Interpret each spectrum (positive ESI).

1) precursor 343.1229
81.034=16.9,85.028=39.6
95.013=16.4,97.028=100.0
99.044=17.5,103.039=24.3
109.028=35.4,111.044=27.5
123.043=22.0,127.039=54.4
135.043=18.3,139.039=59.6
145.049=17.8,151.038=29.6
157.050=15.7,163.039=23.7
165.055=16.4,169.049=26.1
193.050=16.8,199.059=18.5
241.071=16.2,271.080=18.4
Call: Ion C12H23O11+, likely [M+H]+ of C12H22O11; structure open. Estimated probability 0.98. Retention 15 s.
Fragment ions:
- 81.034 C5H5O+
- 85.028 C4H5O2+
- 95.013 C5H3O2+
- 97.028 C5H5O2+
- 99.044 C5H7O2+
- 103.039 C4H7O3+
- 109.028 C6H5O2+
- 111.044 C6H7O2+
- 123.043 C7H7O2+
- 127.039 C6H7O3+
- 135.043 C8H7O2+
- 139.039 C7H7O3+
- 145.049 C6H9O4+ (loss of C6H14O7)
- 151.038 C8H7O3+ (loss of C4H16O8)
- 157.050 C7H9O4+ (loss of C5H14O7)
- 163.039 C9H7O3+ (loss of C3H16O8)
- 165.055 C9H9O3+ (loss of C3H14O8)
- 169.049 C8H9O4+ (loss of C4H14O7)
- 193.050 C10H9O4+ (loss of C2H14O7)
- 199.059 C9H11O5+ (loss of C3H12O6)
- 241.071 C11H13O6+ (loss of CH10O5)
- 271.080 C12H15O7+ (loss of H8O4)
Chance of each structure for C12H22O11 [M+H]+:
- O=C(C(O)C(O)C(O)C(O)CO)C1OC(CO)C(O)C(O)C1O: 15%
- O=CC(OC(C=O)C(O)C(O)C(O)CO)C(O)C(O)C(O)CO: 7%
- OCC1OC(C2(O)C(O)C(O)OC(CO)C2O)C(O)C(O)C1O: 4%
- none of these: 74%

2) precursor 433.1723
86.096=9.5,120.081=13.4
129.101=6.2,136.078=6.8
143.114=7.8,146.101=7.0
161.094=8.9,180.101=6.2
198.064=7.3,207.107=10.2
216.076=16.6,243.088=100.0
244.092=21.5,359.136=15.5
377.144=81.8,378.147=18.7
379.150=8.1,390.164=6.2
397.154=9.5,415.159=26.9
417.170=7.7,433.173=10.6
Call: Ion C20H25N4O7+, likely [M+H]+ of C20H24N4O7; structure open. Likely class: Pteridines and derivatives. Estimated probability 0.95. Retention 210 s.
Fragment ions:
- 86.096 C5H12N+
- 120.081 C8H10N+
- 180.101 C10H14NO2+
- 207.107 C6H15N4O4+
- 216.076 C11H10N3O2+
- 243.088 C14H13NO3+•
- 359.136 C19H21NO6+•
- 377.144 C17H21N4O6+ (loss of C3H4O)
- 390.164 C19H24N3O6+ (loss of HNCO)
- 415.159 C20H23N4O6+ (loss of H2O)
- 433.173 C20H25N4O7+ precursor
Chance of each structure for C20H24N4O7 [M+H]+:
- CCC(=O)OC(Cn1c2nc(=O)[nH]c(=O)c-2nc2cc(C)c(C)cc21)C(O)C(O)CO: 12%
- CCC(=O)OCC(O)C(O)C(O)Cn1c2nc(=O)[nH]c(=O)c-2nc2cc(C)c(C)cc21 (in silico): 5%
- CCC(=O)n1c(=O)nc2n(CC(O)C(O)C(O)CO)c3cc(C)c(C)cc3nc-2c1=O (in silico): 3%
- none of these: 80%

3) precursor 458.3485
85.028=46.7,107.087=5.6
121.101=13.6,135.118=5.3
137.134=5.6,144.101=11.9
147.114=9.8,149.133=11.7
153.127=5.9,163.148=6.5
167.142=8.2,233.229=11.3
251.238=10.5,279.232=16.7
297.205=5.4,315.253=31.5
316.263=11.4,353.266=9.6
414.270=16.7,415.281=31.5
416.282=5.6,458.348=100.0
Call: Fragments are those of a acylcarnitine. Mass fits CAR 18:1;O2, C25H47NO6, as [M+H]+. Retention 337 s.
Fragment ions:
- 85.028 C4H5O2+
- 121.101 C9H13+
- 144.101 C7H14NO2+
- 149.133 C11H17+
- 153.127 C10H17O+
- 163.148 C12H19+
- 167.142 C11H19O+
- 297.205 C17H29O4+ (loss of C8H19NO2)
- 315.253 C18H35O4+ (loss of C7H13NO2)
- 353.266 C21H37O4+ (loss of C4H11NO2)
- 458.348 C25H48NO6+ precursor

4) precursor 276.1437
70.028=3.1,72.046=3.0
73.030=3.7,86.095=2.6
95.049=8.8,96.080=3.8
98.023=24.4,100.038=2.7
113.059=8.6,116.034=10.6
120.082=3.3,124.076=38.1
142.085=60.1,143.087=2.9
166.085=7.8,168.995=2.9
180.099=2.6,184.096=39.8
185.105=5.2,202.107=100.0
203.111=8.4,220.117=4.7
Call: Ion C12H22NO6+, likely [M+H]+ of C12H21NO6; structure open. Estimated probability 0.98. Retention 192 s.
Fragment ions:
- 95.049 C6H7O+ (loss of C6H15NO5)
- 98.023 C4H4NO2+ (loss of C8H18O4)
- 113.059 C6H9O2+ (loss of C6H13NO4)
- 116.034 C4H6NO3+ (loss of C8H16O3)
- 124.076 C7H10NO+ (loss of C5H12O5)
- 142.085 C7H12NO2+ (loss of C5H10O4)
- 184.096 C9H14NO3+ (loss of C3H8O3)
- 202.107 C9H16NO4+ (loss of C3H6O2)
- 220.117 C9H18NO5+ (loss of C3H4O)
Chance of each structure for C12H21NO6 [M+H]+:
- CCC(=O)OCC(C)(C)C(O)C(=O)NCCC(=O)O (in silico): 20%
- CCC(=O)OC(=O)CCNC(=O)C(O)C(C)(C)CO: 5%
- none of these: 75%

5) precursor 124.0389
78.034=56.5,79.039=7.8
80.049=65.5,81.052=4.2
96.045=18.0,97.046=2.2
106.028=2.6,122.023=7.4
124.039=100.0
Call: C6H5NO2, seen as [M+H]+. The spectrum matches nicotinic acid, OC(=O)c1cccnc1 (MSI level 2). Belongs to Organoheterocyclic compounds / Pyridines and derivatives. Retention 18 s.
Fragment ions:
- 78.034 C5H4N+ (loss of CH2O2)
- 80.049 C5H6N+ (loss of CO2)
- 96.045 C5H6NO+ (loss of CO)
- 106.028 C6H4NO+ (loss of H2O)
- 124.039 C6H6NO2+ precursor

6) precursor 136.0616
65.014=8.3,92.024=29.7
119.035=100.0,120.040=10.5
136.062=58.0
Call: Ion formula C5H6N5+; adduct and structure open. Likely class: Imidazopyrimidines. Estimated probability 1.00. Retention 66 s.
Fragment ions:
- 65.014 C3HN2+ (loss of C2H5N3)
- 92.024 C4H2N3+ (loss of CH4N2)
- 119.035 C5H3N4+ (loss of NH3)
- 136.062 C5H6N5+ precursor

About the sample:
Source: Acinonyx jubatus
Acquired on: maXis
Sample metadata: extract: 50% methanol; treatment: beef-only diet; material: feces; method: C18 UHPLC, maXis Q-TOF, positive mode
Title: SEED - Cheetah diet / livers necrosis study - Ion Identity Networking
